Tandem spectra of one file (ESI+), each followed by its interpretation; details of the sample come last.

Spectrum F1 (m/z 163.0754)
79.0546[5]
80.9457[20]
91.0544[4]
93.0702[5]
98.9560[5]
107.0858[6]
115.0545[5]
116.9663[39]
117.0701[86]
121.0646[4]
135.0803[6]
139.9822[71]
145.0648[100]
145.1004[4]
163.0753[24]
Ion formula C10H11O2+; adduct and structure open. Estimated probability 0.93. Eluted at 214 s.
Fragment ions: m/z 79.0546 C6H7+ loss of C4H4O2; m/z 91.0544 C7H7+ loss of C3H4O2; m/z 93.0702 C7H9+ loss of C3H2O2; m/z 107.0858 C8H11+ loss of C2O2; m/z 115.0545 C9H7+ loss of CH4O2; m/z 117.0701 C9H9+ loss of CH2O2; m/z 121.0646 C8H9O+ loss of C2H2O; m/z 135.0803 C9H11O+ loss of CO; m/z 145.0648 C10H9O+ loss of H2O; m/z 163.0753 C10H11O2+ (precursor)

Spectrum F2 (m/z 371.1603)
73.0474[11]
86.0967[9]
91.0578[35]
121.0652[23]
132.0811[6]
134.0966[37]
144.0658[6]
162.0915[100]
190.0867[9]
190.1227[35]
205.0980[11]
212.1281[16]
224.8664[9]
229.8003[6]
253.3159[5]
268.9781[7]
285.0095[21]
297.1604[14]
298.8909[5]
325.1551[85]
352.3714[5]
Ion C20H23N2O5+, likely [M+H]+ of C20H22N2O5; structure open. Class: Carboxylic acids and derivatives. Estimated probability 0.98. Eluted at 214 s.
Fragment ions: m/z 86.0967 C5H12N+; m/z 121.0652 C8H9O+; m/z 132.0811 C9H10N+; m/z 134.0966 C9H12N+; m/z 144.0658 C6H10NO3+; m/z 162.0915 C10H12NO+; m/z 190.0867 C11H12NO2+ loss of C9H11NO3; m/z 190.1227 C12H16NO+ loss of C8H7NO4; m/z 205.0980 C11H13N2O2+ loss of C9H10O3; m/z 212.1281 C11H18NO3+ loss of C9H5NO2; m/z 297.1604 C18H21N2O2+ loss of C2H2O3; m/z 325.1551 C19H21N2O3+ loss of CH2O2

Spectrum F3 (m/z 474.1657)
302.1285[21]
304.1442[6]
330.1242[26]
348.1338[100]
No confident match or formula. Eluted at 225 s.

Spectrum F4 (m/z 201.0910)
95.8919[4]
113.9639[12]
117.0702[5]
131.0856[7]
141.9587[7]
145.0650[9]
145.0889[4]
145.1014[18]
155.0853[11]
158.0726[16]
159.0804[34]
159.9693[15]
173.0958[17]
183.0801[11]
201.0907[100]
Ion formula C13H13O2+; adduct and structure open. Estimated probability 1.00. Eluted at 231 s.
Fragment ions: m/z 117.0702 C9H9+ loss of C4H4O2; m/z 131.0856 C10H11+ loss of C3H2O2; m/z 145.0650 C10H9O+ loss of C3H4O; m/z 145.1014 C11H13+ loss of C2O2; m/z 155.0853 C12H11+ loss of CH2O2; m/z 158.0726 C11H10O+•; m/z 159.0804 C11H11O+ loss of C2H2O; m/z 173.0958 C12H13O+ loss of CO; m/z 183.0801 C13H11O+ loss of H2O; m/z 201.0907 C13H13O2+ (precursor)

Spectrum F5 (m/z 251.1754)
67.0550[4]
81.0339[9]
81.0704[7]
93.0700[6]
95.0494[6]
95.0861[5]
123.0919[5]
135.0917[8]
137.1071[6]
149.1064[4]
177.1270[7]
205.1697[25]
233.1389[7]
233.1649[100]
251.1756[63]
Ion C14H23N2O2+, likely [M+H]+ of C14H22N2O2; structure open. Estimated probability 0.85. Eluted at 223 s.
Fragment ions: m/z 67.0550 C5H7+ loss of C9H16N2O2; m/z 81.0339 C5H5O+ loss of C9H18N2O; m/z 81.0704 C6H9+ loss of C8H14N2O2; m/z 93.0700 C7H9+ loss of C7H14N2O2; m/z 95.0494 C6H7O+ loss of C8H16N2O; m/z 95.0861 C7H11+ loss of C7H12N2O2; m/z 123.0919 C7H11N2+ loss of C7H12O2; m/z 135.0917 C8H11N2+ loss of C6H12O2; m/z 137.1071 C8H13N2+ loss of C6H10O2; m/z 177.1270 C12H17O+ loss of C2H6N2O; m/z 205.1697 C13H21N2+ loss of CH2O2; m/z 233.1649 C14H21N2O+ loss of H2O; m/z 251.1756 C14H23N2O2+ (precursor)

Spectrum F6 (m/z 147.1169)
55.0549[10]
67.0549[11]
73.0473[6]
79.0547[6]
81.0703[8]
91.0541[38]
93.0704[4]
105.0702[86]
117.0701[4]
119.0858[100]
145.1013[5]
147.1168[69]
Ion formula C11H15+; adduct and structure open. Estimated probability 1.00. Eluted at 221 s.
Fragment ions: m/z 55.0549 C4H7+ loss of C7H8; m/z 67.0549 C5H7+ loss of C6H8; m/z 79.0547 C6H7+ loss of C5H8; m/z 81.0703 C6H9+ loss of C5H6; m/z 91.0541 C7H7+ loss of C4H8; m/z 93.0704 C7H9+ loss of C4H6; m/z 105.0702 C8H9+ loss of C3H6; m/z 117.0701 C9H9+ loss of C2H6; m/z 119.0858 C9H11+ loss of C2H4; m/z 147.1168 C11H15+ (precursor)

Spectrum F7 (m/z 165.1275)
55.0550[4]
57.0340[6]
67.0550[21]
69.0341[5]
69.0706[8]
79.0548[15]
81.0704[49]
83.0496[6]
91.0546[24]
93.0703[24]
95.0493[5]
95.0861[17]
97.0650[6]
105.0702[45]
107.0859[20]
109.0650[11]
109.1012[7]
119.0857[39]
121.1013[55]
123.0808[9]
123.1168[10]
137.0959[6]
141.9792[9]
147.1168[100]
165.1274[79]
Ion C11H17O+, likely [M+H]+ of C11H16O; structure open. Class: Organooxygen compounds. Estimated probability 0.82. Eluted at 220 s.
Candidates for C11H16O [M+H]+, with the chance of each: bicyclo[5.3.1]undec-7-en-2-one, O=C1CCCCC2=CCCC1C2 (10%); other (90%)
Fragment ions: m/z 55.0550 C4H7+ loss of C7H10O; m/z 57.0340 C3H5O+ loss of C8H12; m/z 67.0550 C5H7+ loss of C6H10O; m/z 69.0341 C4H5O+ loss of C7H12; m/z 69.0706 C5H9+ loss of C6H8O; m/z 79.0548 C6H7+ loss of C5H10O; m/z 81.0704 C6H9+ loss of C5H8O; m/z 83.0496 C5H7O+ loss of C6H10; m/z 91.0546 C7H7+ loss of C4H10O; m/z 93.0703 C7H9+ loss of C4H8O; m/z 95.0493 C6H7O+ loss of C5H10; m/z 95.0861 C7H11+ loss of C4H6O; m/z 97.0650 C6H9O+ loss of C5H8; m/z 105.0702 C8H9+ loss of C3H8O; m/z 107.0859 C8H11+ loss of C3H6O; m/z 109.0650 C7H9O+ loss of C4H8; m/z 109.1012 C8H13+ loss of C3H4O; m/z 119.0857 C9H11+ loss of C2H6O; m/z 121.1013 C9H13+ loss of C2H4O; m/z 123.0808 C8H11O+ loss of C3H6; m/z 123.1168 C9H15+ loss of C2H2O; m/z 137.0959 C9H13O+ loss of C2H4; m/z 147.1168 C11H15+ loss of H2O; m/z 165.1274 C11H17O+ (precursor)

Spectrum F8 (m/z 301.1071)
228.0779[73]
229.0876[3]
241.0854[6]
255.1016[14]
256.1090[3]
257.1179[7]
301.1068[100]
Ion C17H17O5+, likely [M+H]+ of C17H16O5; structure open. Estimated probability 0.85. Eluted at 240 s.
Fragment ions: m/z 228.0779 C14H12O3+•; m/z 255.1016 C16H15O3+ loss of CH2O2; m/z 257.1179 C16H17O3+ loss of CO2; m/z 301.1068 C17H17O5+ (precursor)

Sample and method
Listed for the study as a whole: Botrytis cinerea, Bacillus subtilis
Acquired on: Q Exactive HF
Study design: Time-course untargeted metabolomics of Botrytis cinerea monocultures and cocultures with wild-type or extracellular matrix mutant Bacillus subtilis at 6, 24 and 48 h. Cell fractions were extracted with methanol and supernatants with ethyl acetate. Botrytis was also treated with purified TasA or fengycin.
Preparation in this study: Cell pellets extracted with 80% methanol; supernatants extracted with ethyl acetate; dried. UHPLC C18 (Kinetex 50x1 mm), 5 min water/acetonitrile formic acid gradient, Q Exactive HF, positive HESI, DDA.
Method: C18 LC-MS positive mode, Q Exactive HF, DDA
Project: Botrytis-Bacillus - Interaction
